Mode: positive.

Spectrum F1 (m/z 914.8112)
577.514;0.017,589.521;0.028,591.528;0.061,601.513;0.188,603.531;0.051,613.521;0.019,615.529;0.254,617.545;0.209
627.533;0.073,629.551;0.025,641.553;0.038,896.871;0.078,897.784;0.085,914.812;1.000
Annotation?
Composition C58H108NO6+; not identified further. Likely class: Glycerolipids. Elutes at 10.6 min.
Peaks:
  589.521 C38H69O4+
  603.531 C39H71O4+
  613.521 C40H69O4+
  627.533 C41H71O4+
  629.551 C41H73O4+
  641.553 C42H73O4+
  914.812 precursor

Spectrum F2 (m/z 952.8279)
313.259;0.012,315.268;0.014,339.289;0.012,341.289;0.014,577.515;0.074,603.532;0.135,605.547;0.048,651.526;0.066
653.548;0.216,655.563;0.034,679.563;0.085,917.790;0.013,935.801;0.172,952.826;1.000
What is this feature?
Composition C61H110NO6+; not identified further. Likely class: Glycerolipids. Elutes at 10.6 min.
Peaks:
  315.268 C22H35O+
  339.289 C21H39O3+
  603.532 C39H71O4+
  605.547 C39H73O4+
  653.548 C43H73O4+
  655.563 C43H75O4+
  679.563 C45H75O4+
  935.801 C61H107O6+ (NH3 lost)
  952.826 precursor

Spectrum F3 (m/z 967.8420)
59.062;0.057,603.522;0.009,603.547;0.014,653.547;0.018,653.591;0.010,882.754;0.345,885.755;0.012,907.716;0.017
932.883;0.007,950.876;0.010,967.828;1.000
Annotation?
Composition C61H111N2O6+; not identified further. This ion alone may not settle the call. Elutes at 10.6 min.
Peaks:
  882.754 C56H100NO6+ (C5H11N lost)

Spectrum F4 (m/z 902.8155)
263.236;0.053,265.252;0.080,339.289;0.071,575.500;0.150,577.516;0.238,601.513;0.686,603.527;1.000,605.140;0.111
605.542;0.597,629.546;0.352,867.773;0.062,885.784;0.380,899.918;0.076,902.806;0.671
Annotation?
Formula only (level 4): ion C57H108NO6+; adduct uncertain. Elutes at 10.7 min.
Peaks:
  263.236 C18H31O+
  265.252 C18H33O+
  339.289 C21H39O3+
  575.500 C37H67O4+
  577.516 C37H69O4+

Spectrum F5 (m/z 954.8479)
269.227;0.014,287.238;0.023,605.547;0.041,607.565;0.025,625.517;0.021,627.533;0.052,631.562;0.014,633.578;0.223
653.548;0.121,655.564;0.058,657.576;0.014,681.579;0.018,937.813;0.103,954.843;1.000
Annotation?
Composition C61H112NO6+; not identified further. Likely class: Glycerolipids. Elutes at 10.9 min.
Peaks:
  269.227 C20H29+
  287.238 C20H31O+
  605.547 C39H73O4+
  607.565 C39H75O4+
  625.517 C41H69O4+
  627.533 C41H71O4+
  633.578 C41H77O4+
  653.548 C43H73O4+
  655.564 C43H75O4+
  681.579 C45H77O4+
  954.843 precursor

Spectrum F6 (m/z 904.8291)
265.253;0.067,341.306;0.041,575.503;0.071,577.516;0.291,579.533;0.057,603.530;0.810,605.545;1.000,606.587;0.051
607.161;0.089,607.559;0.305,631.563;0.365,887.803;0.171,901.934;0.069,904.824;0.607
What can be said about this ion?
Formula only (level 4): ion C57H110NO6+; adduct uncertain. Elutes at 10.9 min.
Peaks:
  265.253 C18H33O+
  341.306 C21H41O3+
  575.503 C37H67O4+
  577.516 C37H69O4+
  579.533 C37H71O4+
  606.587 C39H76NO3+
  631.563 C41H75O4+
  887.803 C57H107O6+ (NH3 lost)
  904.824 precursor

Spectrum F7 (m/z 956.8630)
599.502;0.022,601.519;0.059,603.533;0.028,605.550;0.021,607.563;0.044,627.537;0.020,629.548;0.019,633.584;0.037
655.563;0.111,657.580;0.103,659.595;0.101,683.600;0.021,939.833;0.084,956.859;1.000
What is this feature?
triacylglycerol; TG 58:4; C61H110O6; [M+NH4]+. Elutes at 11.0 min.
Peaks:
  599.502 C39H67O4+
  601.519 C39H69O4+
  603.533 C39H71O4+
  605.550 C39H73O4+
  607.563 C39H75O4+
  627.537 C41H71O4+
  629.548 C41H73O4+
  633.584 C41H77O4+
  655.563 C43H75O4+
  657.580 C43H77O4+
  659.595 C43H79O4+
  683.600 C45H79O4+
  939.833 C61H111O6+ (NH3 lost)
  956.859 precursor

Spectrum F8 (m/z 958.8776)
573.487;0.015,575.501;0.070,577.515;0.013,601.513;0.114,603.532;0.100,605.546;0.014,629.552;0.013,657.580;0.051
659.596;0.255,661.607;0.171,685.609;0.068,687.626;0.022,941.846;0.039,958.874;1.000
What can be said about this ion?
Composition C61H116NO6+; not identified further. Likely class: Glycerolipids. Elutes at 11.2 min.
Peaks:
  573.487 C37H65O4+
  575.501 C37H67O4+
  603.532 C39H71O4+
  629.552 C41H73O4+
  657.580 C43H77O4+
  659.596 C43H79O4+
  685.609 C45H81O4+
  687.626 C45H83O4+
  958.874 precursor

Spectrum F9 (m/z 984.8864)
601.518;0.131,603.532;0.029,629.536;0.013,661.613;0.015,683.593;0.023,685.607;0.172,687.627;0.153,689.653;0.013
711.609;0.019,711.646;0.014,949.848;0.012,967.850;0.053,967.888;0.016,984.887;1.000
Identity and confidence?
Level 4: C63H118NO6+. Elutes at 11.2 min.
Peaks:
  601.518 C39H69O4+
  603.532 C39H71O4+
  661.613 C43H81O4+
  687.627 C45H83O4+
  711.646 C44H87O6+
  984.887 precursor

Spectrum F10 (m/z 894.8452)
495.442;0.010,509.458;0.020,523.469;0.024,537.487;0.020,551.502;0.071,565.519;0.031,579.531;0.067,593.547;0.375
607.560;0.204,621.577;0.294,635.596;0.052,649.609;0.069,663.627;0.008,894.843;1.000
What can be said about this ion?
Composition C56H112NO6+; not identified further. Likely class: Glycerolipids. Elutes at 11.2 min.
Peaks:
  509.458 C32H61O4+
  523.469 C33H63O4+
  537.487 C34H65O4+
  551.502 C35H67O4+
  565.519 C36H69O4+
  579.531 C37H71O4+
  593.547 C38H73O4+
  635.596 C41H79O4+
  649.609 C42H81O4+
  894.843 precursor

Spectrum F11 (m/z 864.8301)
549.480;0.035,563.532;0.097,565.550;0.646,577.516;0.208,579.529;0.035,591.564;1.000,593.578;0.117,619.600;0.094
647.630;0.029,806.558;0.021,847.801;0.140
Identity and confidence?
Composition C55H110NO5+; not identified further. Likely class: Glycerolipids. Elutes at 11.3 min.
Peaks:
  619.600 C41H79O3+

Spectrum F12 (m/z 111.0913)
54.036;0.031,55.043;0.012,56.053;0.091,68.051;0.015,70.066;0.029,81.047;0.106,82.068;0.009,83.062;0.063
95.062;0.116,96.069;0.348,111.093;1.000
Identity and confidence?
Composition C6H11N2+; not identified further. Likely class: Azoles. Elutes at 11.4 min.
Peaks:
  68.051 C4H6N+ (C2H5N lost)
  70.066 C4H8N+ (C2H3N lost)
  95.062 C5H7N2+ (CH4 lost)
  111.093 precursor

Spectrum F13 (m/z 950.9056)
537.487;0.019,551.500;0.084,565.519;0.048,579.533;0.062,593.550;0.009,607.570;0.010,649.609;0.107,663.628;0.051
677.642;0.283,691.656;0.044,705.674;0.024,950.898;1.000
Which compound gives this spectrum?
Lipid: TG 57:0 (C60H116O6, [M+NH4]+). Elutes at 11.7 min.
Peaks:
  537.487 C34H65O4+
  565.519 C36H69O4+
  579.533 C37H71O4+
  649.609 C42H81O4+
  663.628 C43H83O4+
  677.642 C44H85O4+
  691.656 C45H87O4+
  705.674 C46H89O4+

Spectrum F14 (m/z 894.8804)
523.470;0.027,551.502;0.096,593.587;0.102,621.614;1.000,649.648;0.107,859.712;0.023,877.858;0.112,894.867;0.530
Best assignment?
Best ion formula, uncertain: C57H116NO5+. Elutes at 11.8 min.
Peaks:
  593.587 C39H77O3+
  621.614 C41H81O3+
  649.648 C43H85O3+
  877.858 C57H113O5+ (NH3 lost)

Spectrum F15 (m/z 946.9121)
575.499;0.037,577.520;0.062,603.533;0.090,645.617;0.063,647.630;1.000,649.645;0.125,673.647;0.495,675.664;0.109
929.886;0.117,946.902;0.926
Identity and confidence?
C61H116O5, [M+NH4]+: TG O-58:2 or an isomer (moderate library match). Compound class: ether triacylglycerol. Elutes at 11.9 min.
Peaks:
  577.520 C37H69O4+
  645.617 C43H81O3+
  647.630 C43H83O3+
  673.647 C45H85O3+
  929.886 C61H117O5+ (NH3 lost)

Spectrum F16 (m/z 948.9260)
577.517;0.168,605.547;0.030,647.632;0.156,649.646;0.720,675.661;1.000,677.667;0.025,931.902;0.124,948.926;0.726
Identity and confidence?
Best ion formula, uncertain: C61H122NO5+. Elutes at 12.2 min.
Peaks:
  647.632 C43H83O3+
  649.646 C43H85O3+
  675.661 C45H87O3+
  931.902 C61H119O5+ (NH3 lost)
  948.926 precursor

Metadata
Organism: Homo sapiens
This injection: material: blood plasma; treatment: electroconvulsive therapy; time: baseline before first ECT; clinical group: treatment-resistant depression; method: QTOF positive mode
Title: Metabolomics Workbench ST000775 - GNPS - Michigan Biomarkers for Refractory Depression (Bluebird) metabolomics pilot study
